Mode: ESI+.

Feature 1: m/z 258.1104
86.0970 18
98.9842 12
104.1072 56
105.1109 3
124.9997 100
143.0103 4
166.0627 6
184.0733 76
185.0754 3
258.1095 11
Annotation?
Level 2: Glycero-3-phosphocholine | C8H20NO6P | [M+H]+ | C[N+](C)(C)CCOP(=O)([O-])OCC(O)CO. (Lipids and lipid-like molecules / Glycerophospholipids). Eluted at 15 s.
Peak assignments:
  258.1095: C8H21NO6P+ precursor
  184.0733: C5H15NO4P+ phosphocholine head group
  166.0627: C5H13NO3P+ (loss of C3H8O3)
  124.9997: C2H6O4P+ (loss of C6H15NO2)
  104.1072: C5H14NO+ choline
  98.9842: H4O4P+ (loss of C8H17NO2)
  86.0970: C5H12N+ (loss of C3H9O6P)

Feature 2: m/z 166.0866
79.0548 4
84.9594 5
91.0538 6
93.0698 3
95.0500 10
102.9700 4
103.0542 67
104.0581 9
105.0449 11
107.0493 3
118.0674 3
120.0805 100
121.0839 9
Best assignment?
Putatively Phenylalanine (C9H11NO2, [M+H]+): NC(Cc1ccccc1)C(=O)O. (Organic acids and derivatives / Carboxylic acids and derivatives). Eluted at 34 s.
Peak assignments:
  120.0805: C8H10N+ phenylalanine immonium
  103.0542: C8H7+ (loss of CH5NO2)
  95.0500: C6H7O+ (loss of C3H5NO)
  93.0698: C7H9+ (loss of C2H3NO2)
  91.0538: C7H7+ benzyl/tropylium
  79.0548: C6H7+ (loss of C3H5NO2)

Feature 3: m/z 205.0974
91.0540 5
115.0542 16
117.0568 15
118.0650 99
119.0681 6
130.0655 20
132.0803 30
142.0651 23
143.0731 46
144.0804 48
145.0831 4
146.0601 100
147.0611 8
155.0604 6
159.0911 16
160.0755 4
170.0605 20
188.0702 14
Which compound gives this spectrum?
[M+H]+, C11H12N2O2, c1ccc2[nH]cc(CC(N)C(=O)O)c2c1, Tryptophan [level 2]. Compound class: Indoles and derivatives. Eluted at 59 s.
Peak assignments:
  188.0702: C11H10NO2+ (loss of NH3)
  170.0605: C11H8NO+ (loss of H2O + NH3)
  159.0911: C10H11N2+ tryptophan immonium
  146.0601: C9H8NO+ (loss of C2H5NO)
  144.0804: C10H10N+ (loss of CH3NO2)
  143.0731: C10H9N+•
  142.0651: C10H8N+ (loss of CH5NO2)
  132.0803: C9H10N+ (loss of C2H3NO2)
  130.0655: C9H8N+ indolylmethyl (quinolinium)
  118.0650: C8H8N+ (loss of C3H5NO2)
  117.0568: C8H7N+•
  115.0542: C9H7+ (loss of C2H6N2O2)
  91.0540: C7H7+ (loss of C4H6N2O2)

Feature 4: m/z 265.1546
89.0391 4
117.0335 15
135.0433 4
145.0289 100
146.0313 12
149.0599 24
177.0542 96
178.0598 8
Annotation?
[M+H]+, C14H20N2O3, c1(C=CC(=O)NCCCCN)ccc(O)c(OC)c1, Feruloylputrescine [level 2]. (Phenylpropanoids and polyketides / Cinnamic acids and derivatives). Eluted at 124 s.
Peak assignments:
  177.0542: C10H9O3+ feruloyl acylium
  149.0599: C9H9O2+ (loss of C5H12N2O)
  145.0289: C9H5O2+ (loss of C5H16N2O)
  135.0433: C8H7O2+ (loss of C6H14N2O)
  117.0335: C8H5O+ (loss of C6H16N2O2)
  89.0391: C7H5+ (loss of C7H16N2O3)

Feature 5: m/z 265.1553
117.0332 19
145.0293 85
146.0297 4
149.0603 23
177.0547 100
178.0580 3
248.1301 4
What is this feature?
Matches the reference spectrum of Feruloylputrescine. Formula C14H20N2O3, ion [M+H]+, structure COc1cc(C=CC(=O)NCCCCN)ccc1O. Belongs to Phenylpropanoids and polyketides / Cinnamic acids and derivatives. Eluted at 126 s.
Peak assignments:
  177.0547: C10H9O3+ feruloyl acylium
  149.0603: C9H9O2+ (loss of C5H12N2O)
  145.0293: C9H5O2+ (loss of C5H16N2O)
  117.0332: C8H5O+ (loss of C6H16N2O2)

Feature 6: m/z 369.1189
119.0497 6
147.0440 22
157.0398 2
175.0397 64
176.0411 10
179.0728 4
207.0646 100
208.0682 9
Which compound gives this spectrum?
Ion formula C17H21O9+; adduct and structure open. Likely class: Cinnamic acids and derivatives. Eluted at 184 s.
Peak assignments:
  207.0646: C11H11O4+ (loss of C6H10O5)
  175.0397: C10H7O3+ (loss of C7H14O6)
  147.0440: C9H7O2+
  119.0497: C8H7O+

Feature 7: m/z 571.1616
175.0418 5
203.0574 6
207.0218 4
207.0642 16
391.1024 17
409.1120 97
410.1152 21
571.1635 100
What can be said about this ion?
Sibiricose A1, C23H32O15, [M+Na]+, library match (level 2). SMILES COc1cc(C=CC(=O)OCC2OC(OC3(CO)OC(CO)C(O)C3O)C(O)C(O)C2O)cc(OC)c1O Ambiguous: Sibiricose A6 (COc1cc(C=CC(=O)OC2C(O)C(CO)OC2(CO)OC2OC(CO)C(O)C(O)C2O)cc(OC)c1O) fits too. (Phenylpropanoids and polyketides / Cinnamic acids and derivatives). Eluted at 184 s.
Peak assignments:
  571.1635: C23H32NaO15+ precursor
  409.1120: C17H22NaO10+ (loss of C6H10O5)

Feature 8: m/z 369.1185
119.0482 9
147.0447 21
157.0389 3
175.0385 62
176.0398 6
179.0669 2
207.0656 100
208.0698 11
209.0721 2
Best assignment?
Ion formula C17H21O9+; adduct and structure open. Likely class: Cinnamic acids and derivatives. Eluted at 246 s.
Peak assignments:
  207.0656: C11H11O4+ (loss of C6H10O5)
  175.0385: C10H7O3+ (loss of C7H14O6)
  147.0447: C9H7O2+

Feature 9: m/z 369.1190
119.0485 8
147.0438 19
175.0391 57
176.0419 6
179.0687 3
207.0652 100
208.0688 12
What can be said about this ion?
Ion formula C17H21O9+; adduct and structure open. Likely class: Cinnamic acids and derivatives. Eluted at 249 s.
Peak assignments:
  207.0652: C11H11O4+ (loss of C6H10O5)
  175.0391: C10H7O3+ (loss of C7H14O6)
  147.0438: C9H7O2+
  119.0485: C8H7O+

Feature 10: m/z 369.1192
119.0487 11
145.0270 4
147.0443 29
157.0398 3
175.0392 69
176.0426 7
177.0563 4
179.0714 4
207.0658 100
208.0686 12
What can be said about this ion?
Ion formula C17H21O9+; adduct and structure open. Likely class: Cinnamic acids and derivatives. Eluted at 250 s.
Peak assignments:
  207.0658: C11H11O4+ (loss of C6H10O5)
  179.0714: C10H11O3+ (loss of C7H10O6)
  175.0392: C10H7O3+ (loss of C7H14O6)
  147.0443: C9H7O2+
  119.0487: C8H7O+

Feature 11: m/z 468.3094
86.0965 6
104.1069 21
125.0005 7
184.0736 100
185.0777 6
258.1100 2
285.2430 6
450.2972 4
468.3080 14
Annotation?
LPC 14:0, C22H46NO7P, [M+H]+; lysophosphatidylcholine by its class-specific fragments. Eluted at 387 s.
Peak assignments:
  468.3080: C22H47NO7P+ precursor
  450.2972: C22H45NO6P+ (loss of H2O)
  285.2430: C17H33O3+ (loss of C5H14NO4P)
  184.0736: C5H15NO4P+
  125.0005: C2H6O4P+
  104.1069: C5H14NO+
  86.0965: C5H12N+

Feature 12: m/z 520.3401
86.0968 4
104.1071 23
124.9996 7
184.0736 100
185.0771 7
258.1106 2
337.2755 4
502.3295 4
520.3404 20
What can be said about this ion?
[M+H]+ of LPC 18:2, C26H50NO7P (rule-based lipid annotation). Eluted at 411 s.
Peak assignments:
  520.3404: C26H51NO7P+ precursor
  184.0736: C5H15NO4P+
  124.9996: C2H6O4P+
  104.1071: C5H14NO+
  86.0968: C5H12N+

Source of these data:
Source given for the study: food metagenome
Instrument: maXis
Study design: Untargeted LC-MS/MS foodomics survey of many different foods (plants, meats, fish, teas, nuts) extracted with ethanol. Each sample is a different food item, so the design is a catalogue of food types rather than an intervention.
Extract: ethanol
Setting: food
Material: long grain brown rice
Food type: Rice_raw_brown
Method: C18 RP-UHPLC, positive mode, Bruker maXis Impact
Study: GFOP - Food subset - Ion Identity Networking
